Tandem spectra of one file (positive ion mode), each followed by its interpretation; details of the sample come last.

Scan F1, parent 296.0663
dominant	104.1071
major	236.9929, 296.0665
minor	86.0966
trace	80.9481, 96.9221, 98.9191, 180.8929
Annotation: Glycero-3-phosphocholine, C[N+](C)(C)CCOP(=O)([O-])OCC(O)CO; C8H20NO6P, [M+K]+. No standard was run. Likely class: Glycerophospholipids. It comes off at 0.3 min.
Chance of each structure for C8H20NO6P [M+K]+: Glycero-3-phosphocholine, C[N+](C)(C)CCOP(=O)([O-])OCC(O)CO (0.95) | not listed (0.05)
Annotated peaks: 86.0966: C5H12N+ | 104.1071: C5H14NO+ choline | 236.9929: C5H11KO6P+ loss of C3H9N | 296.0665: C8H20KNO6P+ (precursor)

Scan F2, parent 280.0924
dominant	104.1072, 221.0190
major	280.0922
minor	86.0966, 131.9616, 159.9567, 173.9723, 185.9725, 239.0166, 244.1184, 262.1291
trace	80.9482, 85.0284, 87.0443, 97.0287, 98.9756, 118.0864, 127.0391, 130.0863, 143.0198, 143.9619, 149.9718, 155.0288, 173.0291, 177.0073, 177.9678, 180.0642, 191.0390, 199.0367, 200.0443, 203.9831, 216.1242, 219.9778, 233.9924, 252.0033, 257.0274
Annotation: Glycero-3-phosphocholine, C[N+](C)(C)CCOP(=O)([O-])OCC(O)CO; C8H20NO6P, [M+Na]+. No standard was run. Likely class: Glycerophospholipids. It comes off at 0.3 min.
Chance of each structure for C8H20NO6P [M+Na]+: Glycero-3-phosphocholine, C[N+](C)(C)CCOP(=O)([O-])OCC(O)CO (0.92) | not listed (0.08)
Annotated peaks: 85.0284: C4H5O2+ loss of C4H15NNaO4P | 86.0966: C5H12N+ loss of C3H8NaO6P | 104.1072: C5H14NO+ choline | 118.0864: C5H12NO2+ loss of C3H8NaO4P | 221.0190: C5H11NaO6P+ loss of C3H9N | 280.0922: C8H20NNaO6P+ (precursor)

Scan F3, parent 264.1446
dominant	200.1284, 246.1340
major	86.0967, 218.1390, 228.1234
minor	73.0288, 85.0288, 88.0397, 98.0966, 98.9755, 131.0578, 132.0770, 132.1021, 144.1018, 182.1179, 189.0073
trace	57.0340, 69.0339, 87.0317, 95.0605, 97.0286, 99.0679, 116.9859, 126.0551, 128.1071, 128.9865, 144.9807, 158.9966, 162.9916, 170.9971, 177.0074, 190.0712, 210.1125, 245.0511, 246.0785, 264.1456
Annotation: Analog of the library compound (CC(C)(C)C(N)C(=O)OCC(=O)C(O)C(O)C(O)CO); mass difference -30.0106, -CH2O. That gives C11H21NO6 ([M+H]+). Treat the relationship as a lead only. It comes off at 0.4 min.
Annotated peaks: 85.0288: C4H5O2+ loss of C7H17NO4 | 86.0967: C5H12N+ loss of C6H10O6 | 97.0286: C5H5O2+ loss of C6H17NO4 | 98.0966: C6H12N+ loss of C5H10O6 | 126.0551: C6H8NO2+ loss of C5H14O4 | 128.1071: C7H14NO+ loss of C4H8O5 | 132.1021: C6H14NO2+ loss of C5H8O4 | 144.1018: C7H14NO2+ loss of C4H8O4 | 182.1179: C10H16NO2+ loss of CH6O4 | 200.1284: C10H18NO3+ loss of CH2O2 + H2O | 210.1125: C11H16NO3+ loss of 3 H2O | 218.1390: C10H20NO4+ loss of CH2O2 | 228.1234: C11H18NO4+ loss of 2 H2O | 246.1340: C11H20NO5+ loss of H2O | 264.1456: C11H22NO6+ (precursor)

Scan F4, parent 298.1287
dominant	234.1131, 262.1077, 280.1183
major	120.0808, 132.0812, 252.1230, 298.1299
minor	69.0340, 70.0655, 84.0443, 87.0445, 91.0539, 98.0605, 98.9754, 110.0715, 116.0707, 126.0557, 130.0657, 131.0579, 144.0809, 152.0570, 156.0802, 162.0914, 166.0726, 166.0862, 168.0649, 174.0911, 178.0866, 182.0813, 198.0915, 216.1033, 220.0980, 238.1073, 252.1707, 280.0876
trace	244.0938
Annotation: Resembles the [M+H]+ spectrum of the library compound (O=CC(NC(Cc1ccccc1)C(=O)O)C(O)C(O)C(O)CO, m/z 328.1391); the precursor differs by -CH2O. So [M+H]+ of C14H19NO6. Treat the relationship as a lead only. It comes off at 0.5 min.
Annotated peaks: 69.0340: C4H5O+ | 87.0445: C4H7O2+ | 91.0539: C7H7+ | 120.0808: C8H10N+ loss of C6H10O6 | 130.0657: C9H8N+ loss of C5H12O6 | 132.0812: C9H10N+ loss of C5H10O6 | 144.0809: C10H10N+ loss of C4H10O6 | 156.0802: C11H10N+ loss of C3H10O6 | 162.0914: C10H12NO+ loss of C4H8O5 | 166.0862: C9H12NO2+ loss of C5H8O4 | 174.0911: C11H12NO+ loss of C3H8O5 | 178.0866: C10H12NO2+ loss of C4H8O4 | 198.0915: C13H12NO+ loss of CH8O5 | 220.0980: C12H14NO3+ loss of C2H6O3 | 234.1131: C13H16NO3+ loss of CH2O2 + H2O | 252.1230: C13H18NO4+ loss of CH2O2 | 262.1077: C14H16NO4+ loss of 2 H2O | 280.1183: C14H18NO5+ loss of H2O | 298.1299: C14H20NO6+ (precursor)

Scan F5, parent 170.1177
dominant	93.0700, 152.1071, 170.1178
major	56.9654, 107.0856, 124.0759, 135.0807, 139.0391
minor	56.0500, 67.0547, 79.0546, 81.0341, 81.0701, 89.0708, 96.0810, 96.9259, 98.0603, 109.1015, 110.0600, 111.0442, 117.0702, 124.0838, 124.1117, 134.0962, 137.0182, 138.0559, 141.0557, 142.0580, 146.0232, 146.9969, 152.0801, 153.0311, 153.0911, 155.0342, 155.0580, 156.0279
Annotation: Likely formula C9H15NO2 ([M+H]+, ion C9H16NO2+). It comes off at 1.0 min.
Chance of each structure for C9H15NO2 [M+H]+: 1-(aminomethyl)-5-methyl-8-oxabicyclo[3.2.1]octan-3-one, CC12CCC(CN)(CC(=O)C1)O2 (0.08) | NCC1(CC(=O)O)CC=CCC1 (in silico) (0.06) | not listed (0.86)
Annotated peaks: 56.0500: C3H6N+ loss of C6H10O2 | 67.0547: C5H7+ loss of C4H9NO2 | 79.0546: C6H7+ loss of C3H9NO2 | 81.0341: C5H5O+ loss of C4H11NO | 81.0701: C6H9+ loss of C3H7NO2 | 93.0700: C7H9+ loss of C2H7NO2 | 96.0810: C6H10N+ loss of C3H6O2 | 98.0603: C5H8NO+ loss of C4H8O | 107.0856: C8H11+ loss of CH5NO2 | 109.1015: C8H13+ loss of CH3NO2 | 110.0600: C6H8NO+ loss of C3H8O | 111.0442: C6H7O2+ loss of C3H9N | 117.0702: C9H9+ loss of 2 H2O + NH3 | 124.0759: C7H10NO+ loss of C2H6O | 124.1117: C8H14N+ loss of CH2O2 | 134.0962: C9H12N+ loss of 2 H2O | 135.0807: C9H11O+ loss of H2O + NH3 | 152.1071: C9H14NO+ loss of H2O | 153.0911: C9H13O2+ loss of NH3 | 170.1178: C9H16NO2+ (precursor)

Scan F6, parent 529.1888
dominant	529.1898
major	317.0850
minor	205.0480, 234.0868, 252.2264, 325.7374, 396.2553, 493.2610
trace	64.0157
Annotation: Likely formula C22H34O13 ([M+Na]+, ion C22H34NaO13+). It comes off at 2.1 min.
Annotated peaks: 205.0480: C9H10NaO4+ | 234.0868: C11H15NaO4+• | 317.0850: C11H18NaO9+ | 529.1898: C22H34NaO13+ (precursor)

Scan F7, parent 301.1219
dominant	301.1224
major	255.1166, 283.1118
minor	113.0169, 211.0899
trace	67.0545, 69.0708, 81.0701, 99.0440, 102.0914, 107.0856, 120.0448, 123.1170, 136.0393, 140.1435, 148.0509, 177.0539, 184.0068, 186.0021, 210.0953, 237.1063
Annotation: Best formula C13H20N2O4S as [M+H]+; not identified further. It comes off at 2.5 min.
Annotated peaks: 69.0708: C5H9+ | 81.0701: C6H9+ | 99.0440: C5H7O2+ | 102.0914: C5H12NO+ loss of C8H9NO3S | 107.0856: C8H11+ loss of C5H10N2O4S | 113.0169: C4H5N2S+ loss of C9H16O4 | 120.0448: C7H6NO+ loss of C6H15NO3S | 123.1170: C9H15+ loss of C4H6N2O4S | 136.0393: C7H6NO2+ loss of C6H15NO2S | 140.1435: C9H18N+ loss of C4H3NO4S | 184.0068: C7H6NO3S+ loss of C6H15NO | 210.0953: C11H16NOS+ loss of C2H5NO3 | 211.0899: C10H15N2OS+ loss of C3H6O3 | 237.1063: C12H17N2OS+ loss of CH2O2 + H2O | 255.1166: C12H19N2O2S+ loss of CH2O2 | 283.1118: C13H19N2O3S+ loss of H2O | 301.1224: C13H21N2O4S+ (precursor)

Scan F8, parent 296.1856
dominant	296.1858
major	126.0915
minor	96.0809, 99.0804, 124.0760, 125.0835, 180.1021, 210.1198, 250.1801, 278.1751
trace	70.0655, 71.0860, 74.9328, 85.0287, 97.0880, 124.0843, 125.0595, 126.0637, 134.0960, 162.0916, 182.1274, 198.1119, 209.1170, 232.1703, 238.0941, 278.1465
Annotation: The ion is C16H26NO4+. It comes off at 2.7 min.
Annotated peaks: 70.0655: C4H8N+ | 71.0860: C5H11+ | 85.0287: C4H5O2+ | 96.0809: C6H10N+ | 99.0804: C6H11O+ loss of C10H15NO3 | 124.0760: C7H10NO+ loss of C9H16O3 | 125.0595: C7H9O2+ loss of C9H17NO2 | 126.0915: C7H12NO+ loss of C9H14O3 | 134.0960: C9H12N+ loss of C7H14O4 | 162.0916: C10H12NO+ loss of C6H14O3 | 180.1021: C10H14NO2+ loss of C6H12O2 | 198.1119: C10H16NO3+ loss of C6H10O | 209.1170: C12H17O3+ loss of C4H9NO | 232.1703: C15H22NO+ loss of CH2O2 + H2O | 250.1801: C15H24NO2+ loss of CH2O2 | 278.1751: C16H24NO3+ loss of H2O | 296.1858: C16H26NO4+ (precursor)

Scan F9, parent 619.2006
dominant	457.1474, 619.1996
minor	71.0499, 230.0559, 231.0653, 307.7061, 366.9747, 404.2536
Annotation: The ion is C28H36NaO14+. It comes off at 2.7 min.
Annotated peaks: 71.0499: C4H7O+ | 230.0559: C11H11NaO4+• | 231.0653: C13H11O4+ | 457.1474: C22H26NaO9+ loss of C6H10O5 | 619.1996: C28H36NaO14+ (precursor)

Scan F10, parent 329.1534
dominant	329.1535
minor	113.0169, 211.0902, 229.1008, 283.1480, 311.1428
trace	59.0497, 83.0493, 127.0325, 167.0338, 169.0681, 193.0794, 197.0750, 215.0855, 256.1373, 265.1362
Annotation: Likely formula C15H24N2O4S ([M+H]+, ion C15H25N2O4S+). It comes off at 2.9 min.
Annotated peaks: 113.0169: C4H5N2S+ | 167.0338: C8H7O4+ loss of C7H18N2S | 197.0750: C9H13N2OS+ loss of C6H12O3 | 211.0902: C10H15N2OS+ loss of C5H10O3 | 215.0855: C9H15N2O2S+ loss of C6H10O2 | 229.1008: C10H17N2O2S+ loss of C5H8O2 | 283.1480: C14H23N2O2S+ loss of CH2O2 | 311.1428: C15H23N2O3S+ loss of H2O | 329.1535: C15H25N2O4S+ (precursor)

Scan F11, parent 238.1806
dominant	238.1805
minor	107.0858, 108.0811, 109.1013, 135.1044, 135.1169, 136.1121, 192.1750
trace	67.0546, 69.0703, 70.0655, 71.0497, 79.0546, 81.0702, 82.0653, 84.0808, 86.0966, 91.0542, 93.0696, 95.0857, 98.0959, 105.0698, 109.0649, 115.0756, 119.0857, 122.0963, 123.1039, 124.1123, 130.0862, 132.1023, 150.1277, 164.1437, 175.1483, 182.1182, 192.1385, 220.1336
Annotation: Likely formula C14H23NO2 ([M+H]+, ion C14H24NO2+). Likely class: Carboxylic acids and derivatives. It comes off at 3.0 min.
Annotated peaks: 67.0546: C5H7+ loss of C9H17NO2 | 69.0703: C5H9+ loss of C9H15NO2 | 70.0655: C4H8N+ loss of C10H16O2 | 71.0497: C4H7O+ loss of C10H17NO | 79.0546: C6H7+ loss of C8H17NO2 | 81.0702: C6H9+ loss of C8H15NO2 | 82.0653: C5H8N+ loss of C9H16O2 | 84.0808: C5H10N+ loss of C9H14O2 | 86.0966: C5H12N+ loss of C9H12O2 | 91.0542: C7H7+ loss of C7H17NO2 | 93.0696: C7H9+ loss of C7H15NO2 | 95.0857: C7H11+ loss of C7H13NO2 | 98.0959: C6H12N+ loss of C8H12O2 | 105.0698: C8H9+ loss of C6H15NO2 | 107.0858: C8H11+ loss of C6H13NO2 | 108.0811: C7H10N+ loss of C7H14O2 | 109.0649: C7H9O+ loss of C7H15NO | 109.1013: C8H13+ loss of C6H11NO2 | 115.0756: C6H11O2+ loss of C8H13N | 119.0857: C9H11+ loss of C5H13NO2 | 122.0963: C8H12N+ loss of C6H12O2 | 124.1123: C8H14N+ loss of C6H10O2 | 130.0862: C6H12NO2+ loss of C8H12 | 132.1023: C6H14NO2+ loss of C8H10 | 135.1044: C9H13N+• | 135.1169: C10H15+ loss of C4H9NO2 | 136.1121: C9H14N+ loss of C5H10O2 | 150.1277: C10H16N+ loss of C4H8O2 | 164.1437: C11H18N+ loss of C3H6O2 | 175.1483: C13H19+ loss of CH5NO2 | 182.1182: C10H16NO2+ loss of C4H8 | 192.1385: C12H18NO+ loss of C2H6O | 192.1750: C13H22N+ loss of CH2O2 | 238.1805: C14H24NO2+ (precursor)

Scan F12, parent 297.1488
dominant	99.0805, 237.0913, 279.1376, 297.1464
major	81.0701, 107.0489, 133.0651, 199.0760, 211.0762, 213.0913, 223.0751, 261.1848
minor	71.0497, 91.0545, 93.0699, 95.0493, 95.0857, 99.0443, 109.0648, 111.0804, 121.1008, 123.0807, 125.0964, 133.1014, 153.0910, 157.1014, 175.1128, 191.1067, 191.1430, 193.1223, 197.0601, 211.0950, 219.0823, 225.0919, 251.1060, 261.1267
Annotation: Unassigned. It comes off at 3.1 min.

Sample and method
Organism: Homo sapiens
MS platform: Q Exactive
Sample metadata: material: skin swab; clinical group: Staphylococcus aureus device infection; treatment: bacteriophage therapy with antibiotics; time: day 32; method: C18 reverse phase, positive ESI, Q Exactive; extract: ethanol-water (1:1)
Dataset: Bacteriophage
